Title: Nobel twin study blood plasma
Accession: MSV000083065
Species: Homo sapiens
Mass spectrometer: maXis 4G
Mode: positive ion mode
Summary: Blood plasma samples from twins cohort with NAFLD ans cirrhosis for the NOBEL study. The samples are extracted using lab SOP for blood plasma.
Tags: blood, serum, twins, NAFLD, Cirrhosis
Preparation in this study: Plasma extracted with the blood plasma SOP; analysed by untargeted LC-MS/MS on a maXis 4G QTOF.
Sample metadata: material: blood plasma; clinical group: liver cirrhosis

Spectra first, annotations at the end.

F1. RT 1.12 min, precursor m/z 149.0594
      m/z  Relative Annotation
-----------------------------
  103.054     1.000   C8H7+
  131.048     0.520  C9H7O+
  107.052     0.389
  121.071     0.222
  128.983     0.175
   84.959     0.127
   79.054     0.115   C6H7+
  131.931     0.083
   88.949     0.044
F2. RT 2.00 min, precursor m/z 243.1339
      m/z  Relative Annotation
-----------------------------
  130.050     1.000 C5H8NO3+
  243.135     0.223 C11H19N2O4+ (precursor)
  147.075     0.187 C5H11N2O3+
  129.065     0.165 C5H9N2O2+
  226.107     0.133 C11H16NO4+
  114.090     0.088
  131.053     0.064
  225.126     0.053
   84.044     0.035
  227.113     0.024
  141.956     0.020
   83.060     0.020
   97.064     0.020
F3. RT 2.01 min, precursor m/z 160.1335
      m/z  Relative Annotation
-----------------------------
  114.128     1.000 C7H16N+
  160.133     0.270 C8H18NO2+ (precursor)
  141.961     0.186
  146.042     0.118
  114.979     0.110
   97.967     0.102
  140.950     0.097
  128.948     0.092
  143.960     0.092
  112.955     0.068
  135.945     0.060
F4. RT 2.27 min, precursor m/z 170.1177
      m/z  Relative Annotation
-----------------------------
  170.118     1.000 C9H16NO2+ (precursor)
  153.091     0.372 C9H13O2+
  142.123     0.180 C8H16NO+
  125.096     0.135 C8H13O+
  109.100     0.112  C8H13+
  143.128     0.103
  135.080     0.094 C9H11O+
   97.102     0.093  C7H13+
   81.067     0.083
   84.959     0.079
  109.064     0.077  C7H9O+
  123.081     0.076 C8H11O+
  130.008     0.076
  146.123     0.062
   92.958     0.058
  133.100     0.056
   91.055     0.055
  111.043     0.055
  124.111     0.053
  154.097     0.051
   78.895     0.048
  126.088     0.048
F5. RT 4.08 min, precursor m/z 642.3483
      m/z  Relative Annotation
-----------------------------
  448.306     1.000 C26H42NO5+
  430.296     0.718 C26H40NO4+
  412.287     0.638
  449.310     0.381
  319.243     0.228
  431.301     0.182
  337.249     0.178
   76.042     0.142
  355.258     0.126
  158.079     0.116
  227.142     0.116 C16H19O+
  400.284     0.112 C25H38NO3+
  225.164     0.107 C17H21+
  133.102     0.103
  413.287     0.103
  213.167     0.099
  466.319     0.095
  187.148     0.091 C14H19+
  199.147     0.089 C15H19+
  189.123     0.088
  640.398     0.088
  237.162     0.080
F6. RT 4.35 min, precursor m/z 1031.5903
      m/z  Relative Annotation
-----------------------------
  462.270     1.000
 1031.595     0.632 C52H91N2O14S2+ (precursor)
  560.260     0.386
  463.270     0.345
  337.253     0.343 C24H33O+
  516.299     0.323
  498.287     0.303
  480.275     0.272
  227.141     0.177
  208.063     0.157
  201.170     0.127
  464.268     0.123 C22H42NO7S+
  126.022     0.121 C2H8NO3S+
  554.248     0.120
  319.237     0.118 C19H31N2O2+
  558.202     0.118
  481.274     0.112
  561.271     0.104
  155.084     0.098
  576.227     0.090
  517.306     0.089 C32H41N2O4+
  274.115     0.084
F7. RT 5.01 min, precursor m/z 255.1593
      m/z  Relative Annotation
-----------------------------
  195.137     1.000 C12H19O2+
  255.159     0.601 C14H23O4+ (precursor)
  196.141     0.173
  139.075     0.107 C8H11O2+
  167.141     0.099
  135.083     0.074
  151.147     0.063
   80.947     0.052
  125.094     0.048
  209.152     0.047
   81.068     0.043
  201.125     0.043
  219.132     0.041
  220.141     0.038
  195.029     0.036
  196.098     0.035
  179.146     0.035
  191.153     0.034
  199.095     0.034
  121.045     0.032
  149.129     0.032
  237.151     0.032
F8. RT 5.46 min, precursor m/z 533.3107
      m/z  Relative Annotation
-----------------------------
  357.278     1.000 C24H37O2+
  358.285     0.154 C24H38O2+•
  515.300     0.132 C30H43O7+
  533.314     0.130 C30H45O8+ (precursor)
  507.484     0.093
  447.492     0.091
  263.083     0.087
  309.210     0.085
  124.081     0.083
  233.183     0.083
  195.135     0.081
  323.093     0.077
  149.133     0.075 C11H17+
  239.177     0.075
  442.050     0.075
  483.495     0.075
  495.159     0.075
  519.514     0.073
  249.189     0.069
  264.205     0.069
  268.973     0.067
  292.877     0.067
F9. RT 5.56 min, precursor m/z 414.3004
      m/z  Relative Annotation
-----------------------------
  414.302     1.000 C26H40NO3+ (precursor)
  339.268     0.140 C24H35O+
   76.039     0.135 C2H6NO2+
  201.163     0.119 C15H21+
  158.082     0.102 C7H12NO3+
  215.179     0.100 C16H23+
  321.259     0.077
  161.133     0.070 C12H17+
  145.102     0.064 C11H13+
  340.274     0.062
  185.133     0.053 C14H17+
  133.100     0.052
  147.117     0.048 C11H15+
  229.162     0.046
  119.085     0.046  C9H11+
  202.166     0.046
  322.264     0.045 C24H34+•
  213.166     0.043
  135.118     0.043
  238.147     0.043
  131.084     0.042 C10H11+
  159.119     0.042
F10. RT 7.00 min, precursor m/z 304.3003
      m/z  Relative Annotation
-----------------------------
  304.299     1.000 C21H38N+ (precursor)
  212.237     0.413 C14H30N+
  213.245     0.073
  256.869     0.062
  237.223     0.060
  244.141     0.060
  240.099     0.058
  287.129     0.046
   91.037     0.043
  259.119     0.042
   92.055     0.040
   91.053     0.033   C7H7+
  159.107     0.033
  226.861     0.033
  245.087     0.032
  261.937     0.030
  236.877     0.029
  274.950     0.023
  188.894     0.022
F11. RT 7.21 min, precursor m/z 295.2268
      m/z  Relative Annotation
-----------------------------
  277.216     1.000 C18H29O2+
  295.228     0.802 C18H31O3+ (precursor)
  278.222     0.222
  135.115     0.208
  147.115     0.195
  293.210     0.188
  121.100     0.151  C9H13+
  131.088     0.110
  240.098     0.099
  133.098     0.093
  119.087     0.091
  259.216     0.083
  139.104     0.076
  130.031     0.070
  145.102     0.070 C11H13+
  211.084     0.070
  111.111     0.067
  242.203     0.067
  273.129     0.067
  179.143     0.065 C12H19O+
  160.977     0.058
  196.071     0.058
F12. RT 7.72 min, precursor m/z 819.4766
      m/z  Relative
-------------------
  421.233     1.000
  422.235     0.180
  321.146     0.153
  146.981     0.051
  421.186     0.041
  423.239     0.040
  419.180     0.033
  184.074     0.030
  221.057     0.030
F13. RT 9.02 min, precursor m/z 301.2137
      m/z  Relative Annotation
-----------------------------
  301.215     1.000 C18H30NaO2+ (precursor)
  123.116     0.290  C9H15+
  135.115     0.218
  149.132     0.177 C11H17+
  257.223     0.129
  121.101     0.109  C9H13+
  285.223     0.047
  109.102     0.042  C8H13+
  137.134     0.042
  167.107     0.040 C10H15O2+
  179.103     0.039 C9H16NaO2+
  187.145     0.039
  258.224     0.037
  136.123     0.037
  139.120     0.034
  225.102     0.032
  119.086     0.028  C9H11+
  267.162     0.028
   91.055     0.027
   93.069     0.027   C7H9+
  220.146     0.026
  257.192     0.026
F14. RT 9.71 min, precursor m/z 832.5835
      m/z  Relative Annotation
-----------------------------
  184.073     1.000
  832.586     0.287 C46H84NNaO8P+ (precursor)
  146.983     0.088 C4H4O4P+
  185.077     0.075
  124.999     0.064
  830.558     0.053
   86.096     0.044 C5H12N+
  828.557     0.042
  829.538     0.040
  166.063     0.036
  186.075     0.028
  646.473     0.025
  104.110     0.023
  526.329     0.021
  647.499     0.021
  649.523     0.021
F15. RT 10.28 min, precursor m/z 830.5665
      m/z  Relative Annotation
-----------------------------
  830.568     1.000 C46H82NNaO8P+ (precursor)
  146.981     0.583 C2H5NaO4P+
  184.073     0.382
  647.500     0.377
  828.553     0.194
  648.504     0.160
  649.512     0.148
  645.488     0.133 C43H65O4+
   86.096     0.127 C5H12N+
  771.494     0.085 C43H73NaO8P+
  625.516     0.084
  339.291     0.067 C24H37N+•
  650.523     0.047 C37H74NNaO4P+
  626.524     0.047
  646.489     0.041
  772.498     0.039
  627.531     0.038
  769.474     0.033
  469.329     0.028
  489.243     0.028
  203.180     0.027
  770.485     0.023
F16. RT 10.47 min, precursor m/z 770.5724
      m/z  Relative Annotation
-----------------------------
  184.074     1.000 C5H15NO4P+
  770.574     0.129 C43H81NO8P+ (precursor)
  627.538     0.105
  125.000     0.094 C2H6O4P+
  185.077     0.057
  768.585     0.054
  628.535     0.048
  754.540     0.043 C42H77NO8P+
  341.306     0.032
  755.539     0.020
  146.982     0.020

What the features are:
F1 (149.0594): Likely formula C9H8O2 ([M+H]+, ion C9H9O2+). Confidence 0.93.
F2 (243.1339): Likely formula C11H18N2O4 ([M+H]+, ion C11H19N2O4+). Class: Carboxylic acids and derivatives. Confidence 0.96.
F3 (160.1335): The ion is C8H18NO2+. Class: Carboxylic acids and derivatives.
F4 (170.1177): The ion is C9H16NO2+. Confidence 0.97.
F5 (642.3483): Likely formula C32H51NO12 ([M+H]+, ion C32H52NO12+). Class: Steroids and steroid derivatives. Confidence 0.92.
Structure candidates for C32H51NO12 [M+H]+, most likely first: 39% CC(CCC(=O)NCC(=O)O)C1CCC2C3C(O)CC4CC(OC5OC(C(=O)O)C(O)C(O)C5O)CCC4(C)C3CC(O)C12C | 13% CC(CCC(=O)NCC(=O)O)C1CCC2C3CCC4CC(OC5OC(C(=O)O)C(O)C(O)C5O)CC(O)C4(C)C3CC(O)C12C | 48% not listed
F6 (1031.5903): The ion is C52H91N2O14S2+.
F7 (255.1593): The ion is C14H23O4+.
F8 (533.3107): The ion is C30H45O8+. Confidence 0.95.
F9 (414.3004): The ion is C26H40NO3+. Class: Steroids and steroid derivatives. May be an in-source fragment. Confidence 1.00.
F10 (304.3003): The ion is C21H38N+. Class: Benzene and substituted derivatives. Confidence 1.00.
F11 (295.2268): The ion is C18H31O3+. Confidence 1.00.
F12 (819.4766): The ion is C36H78NaO14P2+. Class: Organic phosphoric acids and derivatives. Confidence 0.99.
F13 (301.2137): The ion is C18H30NaO2+. This ion alone may not settle the call.
F14 (832.5835): The ion is C46H84NNaO8P+. Class: Glycerophospholipids. This ion alone may not settle the call.
F15 (830.5665): [M+Na]+ of PC 38:5, C46H82NO8P. Confidence 0.93.
F16 (770.5724): The ion is C43H81NO8P+. Class: Glycerophospholipids.
